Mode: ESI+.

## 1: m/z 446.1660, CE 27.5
69.034 1
81.034 1
85.029 4
86.097 1
97.029 1
103.055 35 C8H7+
105.019 1
107.050 1
109.029 1
123.044 1
127.039 3
131.049 100 C9H7O+
133.065 1
137.060 1
145.049 1
163.076 38 C10H11O2+
197.117 1
198.121 2
285.076 3
Annotation: C19H28NO11+; most likely C19H24O11 as [M+NH4]+. No structure assigned.
Ranked candidates for C19H24O11 [M+NH4]+: 16% COc1cc(C=CCO)ccc1OC1OC(COC(=O)CC(=O)O)C(O)C(O)C1O (in silico); 3% COc1cc(C=CCOC2OC(COC(=O)CC(=O)O)C(O)C(O)C2O)ccc1O (in silico); 81% not listed

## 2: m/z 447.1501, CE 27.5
53.039 2
55.055 1
69.034 2
81.034 5 C5H5O+
85.029 6 C4H5O2+
97.029 2
99.045 2
103.055 1
104.058 1
109.029 11 C6H5O2+
113.060 8 C6H9O2+
117.055 21 C5H9O3+
127.039 100 C6H7O3+
131.049 3
132.053 2
141.055 22 C7H9O3+
145.050 2
159.065 8 C7H11O4+
177.076 2
187.061 1
225.055 1
242.057 5
253.050 1
270.052 16
285.076 50 C16H13O5+
Annotation: C19H27O12+; most likely C19H26O12 as [M+H]+. No structure assigned. Likely class: Saccharolipids.
Ranked candidates for C19H26O12 [M+H]+: 15% COC(=O)CC(C)(O)CC(=O)OCC1OC(Oc2c(C)occc2=O)C(O)C(O)C1O (in silico); 85% not listed

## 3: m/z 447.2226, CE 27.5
57.034 30 C3H5O+
61.029 58 C2H5O2+
67.055 30 C5H7+
69.034 27 C4H5O+
69.071 18 C5H9+
73.029 23 C3H5O2+
79.055 19 C6H7+
81.034 21 C5H5O+
81.071 90 C6H9+
85.029 53 C4H5O2+
91.040 31 C3H7O3+
91.055 24 C7H7+
95.086 20 C7H11+
97.029 49 C5H5O2+
105.070 38 C8H9+
107.086 15 C8H11+
119.086 33 C9H11+
121.101 28 C9H13+
123.117 36 C9H15+
127.039 27 C6H7O3+
147.117 100 C11H15+
165.128 63 C11H17O+
183.138 16 C11H19O2+
229.144 36 C12H21O4+
267.159 33 C15H23O4+
285.076 82
285.170 92 C15H25O5+
447.223 23 precursor
Annotation: Tentative composition C21H35O10+.

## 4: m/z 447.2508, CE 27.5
55.055 13 C4H7+
57.034 11 C3H5O+
67.055 38 C5H7+
69.071 9 C5H9+
79.055 20 C6H7+
81.071 40 C6H9+
83.086 5 C6H11+
91.055 10 C7H7+
93.071 23 C7H9+
95.086 29 C7H11+
105.070 9 C8H9+
107.086 15 C8H11+
109.102 13 C8H13+
113.000 63 CH6O4P+
119.086 5 C9H11+
121.102 11 C9H13+
123.117 5 C9H15+
131.086 6 C10H11+
135.117 7 C10H15+
145.102 6 C11H13+
149.133 5 C11H17+
169.026 20 C4H10O5P+
187.037 6 C4H12O6P+
243.210 5 C18H27+
261.222 16 C18H29O+
317.250 7
335.258 100 C21H35O3+
447.250 7 precursor
Annotation: C22H40O7P+; most likely C22H39O7P as [M+H]+. No structure assigned. Likely class: Glycerophospholipids.
Ranked candidates for C22H39O7P [M+H]+: 11% CCC=CCC=CCC=CCCCCCCCC(=O)OCC(O)COP(=O)(O)OC (in silico); 4% CCC=CCC=CCC=CCCCCCCCC(=O)OC(CO)COP(=O)(O)OC (in silico); 85% not listed

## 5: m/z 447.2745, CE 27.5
55.055 23 C4H7+
67.055 37 C5H7+
69.071 11 C5H9+
79.055 35 C6H7+
81.034 46 C5H5O+
81.071 27 C6H9+
83.086 12 C6H11+
91.055 32 C7H7+
93.071 34 C7H9+
95.050 25 C6H7O+
95.086 16 C7H11+
97.102 12 C7H13+
105.070 21 C8H9+
107.050 10 C7H7O+
107.086 23 C8H11+
117.070 14 C9H9+
119.086 15 C9H11+
121.065 10 C8H9O+
129.070 13 C10H9+
131.086 15 C10H11+
135.117 21 C10H15+
145.101 10 C11H13+
193.122 16 C12H17O2+
285.076 38
355.226 17
403.248 10 C24H35O5+ (C2H4O lost)
429.264 19 C26H37O5+ (H2O lost)
447.275 100 precursor
Annotation: The ion is C26H39O6+.

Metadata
Species named by the depositors: Robinia pseudoacacia
MS platform: Q Exactive
Data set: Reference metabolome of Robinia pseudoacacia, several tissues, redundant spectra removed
